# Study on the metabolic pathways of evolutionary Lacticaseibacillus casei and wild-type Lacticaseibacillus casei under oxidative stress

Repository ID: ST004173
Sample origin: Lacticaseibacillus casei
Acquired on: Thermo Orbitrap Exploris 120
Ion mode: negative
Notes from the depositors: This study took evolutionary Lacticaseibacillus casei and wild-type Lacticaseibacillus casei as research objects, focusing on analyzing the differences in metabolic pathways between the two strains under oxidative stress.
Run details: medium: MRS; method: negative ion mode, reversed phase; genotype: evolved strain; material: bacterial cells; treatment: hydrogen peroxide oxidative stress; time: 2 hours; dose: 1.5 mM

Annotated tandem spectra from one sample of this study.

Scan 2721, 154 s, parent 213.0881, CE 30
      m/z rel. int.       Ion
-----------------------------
  97.0407         6 C4H5N2O-
 124.0768         4
 125.8733        12
 126.0435         9
 127.0512         2
 151.0878         3
 169.0983       100 C8H13N2O2- (CO2 lost)
 213.0881        44 precursor
Assignment: Composition C9H13N2O4-; not identified further. (p = 1.00)

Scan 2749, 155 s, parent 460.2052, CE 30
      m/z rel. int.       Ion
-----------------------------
  96.0088        14 C4H2NO2-
 128.0357        45 C5H6NO3-
 185.0587        13 C10H7N3O-•
 276.7645        11
 294.7275        12
 324.1213       100
 331.1634        60 C15H25NO7-•
 354.1324        18
 430.2099        18
 442.1967        18
 460.2080        39 precursor
Assignment: Composition C18H30N5O9-; not identified further. (p = 1.00)

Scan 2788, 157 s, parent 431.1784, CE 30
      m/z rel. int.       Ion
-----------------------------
  96.0091        32 C4H2NO2-
 127.0522         4
 128.0354       100 C5H6NO3-
 146.0462        21 C5H8NO4-
 166.0077         4
 182.0465         8 C8H8NO4-
 186.1250        54 C8H16N3O2-
 226.0361        46 C9H8NO6-
 226.9473         8
 227.1032         4
 240.1326         3
 241.1384         3
 292.9850         4
 315.1687         4
 327.7338         3
 350.6788         3
 372.7084         4
 413.1678        10 C17H25N4O8- (H2O lost)
Assignment: Composition C17H27N4O9-; not identified further. Class: Polypeptides. (p = 1.00)

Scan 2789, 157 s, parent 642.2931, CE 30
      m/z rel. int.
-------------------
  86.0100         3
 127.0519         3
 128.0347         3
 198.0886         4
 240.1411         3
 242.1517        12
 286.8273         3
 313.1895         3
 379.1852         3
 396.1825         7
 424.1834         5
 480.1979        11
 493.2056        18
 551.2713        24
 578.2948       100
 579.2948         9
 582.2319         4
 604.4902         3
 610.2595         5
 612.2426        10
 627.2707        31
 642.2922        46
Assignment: Not annotated.

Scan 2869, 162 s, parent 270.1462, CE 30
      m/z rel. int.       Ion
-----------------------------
  67.0125         6
  74.0248       100 C2H4NO2-
 114.0562        12 C5H8NO2-
 129.1033        14 C6H13N2O-
 155.0830         7 C7H11N2O2-
 169.1336         5
 195.1144        16 C10H15N2O2- (C2H5NO2 lost)
 226.1560        64 C11H20N3O2- (CO2 lost)
 264.7025         5
 270.1466        53 precursor
Assignment: Composition C12H20N3O4-; not identified further. (p = 1.00)

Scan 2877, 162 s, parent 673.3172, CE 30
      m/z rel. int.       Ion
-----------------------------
 128.0356        27 C5H6NO3-
 146.0461         5 C5H8NO4-
 173.1048         9 C6H13N4O2-
 180.1033        42 C10H14NO2-
 224.0940         9 C12H10N5-
 239.0680         7
 241.1202        19
 257.0791        20 C11H9N6O2-
 284.1373         6 C11H18N5O4-
 309.2422         3
 353.2308        18 C16H29N6O3-
 370.1631         4
 397.2210        33 C17H29N6O5-
 415.2324        11
 499.2058         9
 526.2681         4
 527.2503         3
 544.2759        38
 631.2952         8 C26H43N6O12- (CH2N2 lost)
 655.3055        11 C27H43N8O11- (H2O lost)
 656.2917        13 C27H42N7O12- (NH3 lost)
 673.3160       100 precursor
Assignment: Ion C27H45N8O12-, likely [M-H]- of C27H46N8O12; structure open. Class: Polypeptides. (p = 0.96)

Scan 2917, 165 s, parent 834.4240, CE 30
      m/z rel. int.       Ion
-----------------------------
 126.0198         1 C5H4NO3-
 170.0941         1 C7H12N3O2-
 173.1046         1 C6H13N4O2-
 224.1045         2 C10H14N3O3-
 270.1576         6 C11H20N5O3-
 327.1799         3 C14H19N10-
 395.2059         3
 438.2125         2 C22H32NO8-
 455.2432         1
 508.3027         1
 510.2676         2
 523.2659         1
 535.2620         1
 552.2903        15
 553.2926         1
 609.3129         6
 660.3101         1 C29H42N9O9-
 774.3894         1 C34H52N11O10- (CH4N2O lost)
 792.4012        13 C34H54N11O11- (CH2N2 lost)
 793.4149         1
 817.3948         3 C35H53N12O11- (NH3 lost)
 834.4228       100 precursor
Assignment: Ion C35H56N13O11-, likely [M-H]- of C35H57N13O11; structure open. Class: Polypeptides. (p = 0.93)

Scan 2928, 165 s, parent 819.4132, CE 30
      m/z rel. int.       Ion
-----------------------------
  91.0476         5
 110.0249         1 C5H4NO2-
 131.0826         1 C5H11N2O2-
 153.0669         1 C7H9N2O2-
 173.1049         1 C6H13N4O2-
 186.0889         1 C7H12N3O3-
 226.9425         1
 228.1352         1 C10H18N3O3-
 269.7278         1
 270.1564         7
 327.1804         2
 398.2166         1 C16H28N7O5-
 437.2173         1
 453.2502         1
 495.2686        16
 566.2560         1
 645.3015         1
 665.3360         2 C28H45N10O9-
 777.3902        15 C34H53N10O11- (CH2N2 lost)
 801.3994         1 C35H53N12O10- (H2O lost)
 802.3914         3
 819.4122       100 precursor
Assignment: Ion C35H55N12O11-, likely [M-H]- of C35H56N12O11; structure open. (p = 0.94)

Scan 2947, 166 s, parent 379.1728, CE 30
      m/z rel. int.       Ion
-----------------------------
 116.0720        11 C5H10NO2-
 173.0931         7 C7H13N2O3-
 183.1144         4 C9H15N2O2-
 185.0930        14 C8H13N2O3-
 187.1092         6 C8H15N2O3-
 193.2497         3
 215.0778         5 C6H15O8-
 215.1041       100 C9H15N2O4-
 217.1195         9 C9H17N2O4-
 226.9575         5
 227.1038        31 C10H15N2O4-
 245.1152        11 C10H17N2O5-
 259.1299        21 C11H19N2O5-
 289.1419         9
 333.2268         4
 335.1442        13
Assignment: Ion C15H27N2O9-, likely [M-H]- of C15H28N2O9; structure open. (p = 0.95)

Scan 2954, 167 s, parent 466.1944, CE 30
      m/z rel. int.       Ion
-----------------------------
  61.9984         3
  74.0245         3 C2H4NO2-
  78.9590         4
  88.0403         9 C3H6NO2-
  96.9695         3
 110.0246        20 C5H4NO2-
 114.0564         4 C5H8NO2-
 128.0353         4 C5H6NO3-
 153.0671        10 C7H9N2O2-
 169.0619        10 C7H9N2O3-
 185.0930        35 C8H13N2O3-
 185.1759         3
 223.0727        18 C10H11N2O4-
 240.0997        22 C10H14N3O4-
 242.1145         8 C10H16N3O4-
 280.0908         3 C7H14N5O7-
 298.1041         4 C12H16N3O6-
 302.7790         3
 355.1647         6
 377.1471         7 C17H21N4O6- (C3H7NO2 lost)
 448.1855         3
 466.1945       100 precursor
Assignment: Composition C20H28N5O8-; not identified further. (p = 0.97)

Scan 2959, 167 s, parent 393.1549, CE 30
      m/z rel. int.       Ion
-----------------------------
  74.0249        11 C2H4NO2-
 117.0000         6
 143.0829        16 C6H11N2O2-
 169.0986        18 C8H13N2O2-
 187.0727        47 C7H11N2O4-
 187.1086        36 C8H15N2O3-
 231.1351        13 C10H19N2O4-
 259.1307        22 C11H19N2O5-
 313.1910        12
 357.1781       100 C15H25N4O6- (HCl lost)
Assignment: Ion C15H26ClN4O6-, likely [M+Cl]- of C15H26N4O6; structure open. Class: Carboxylic acids and derivatives. Another ion of the same compound would help confirm this. (p = 0.92)

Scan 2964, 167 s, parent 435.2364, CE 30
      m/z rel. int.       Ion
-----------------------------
  50.0747         3
 110.0722         3 C5H8N3-
 114.0557         7 C5H8NO2-
 154.0625        12 C6H8N3O2-
 183.1142        11 C9H15N2O2-
 184.7812         3
 200.1412         7 C9H18N3O2-
 201.1244         4 C9H17N2O3-
 207.1254        47 C10H15N4O-
 216.0769         3
 232.1084         4 C12H14N3O2-
 251.1151        33 C11H15N4O3-
 286.3550         3
 294.1947         4
 337.1878         3 C16H25N4O4- (C4H6N2O lost)
 417.2266         8 C20H29N6O4- (H2O lost)
 435.2368       100 precursor
Assignment: Composition C20H31N6O5-; not identified further. (p = 1.00)
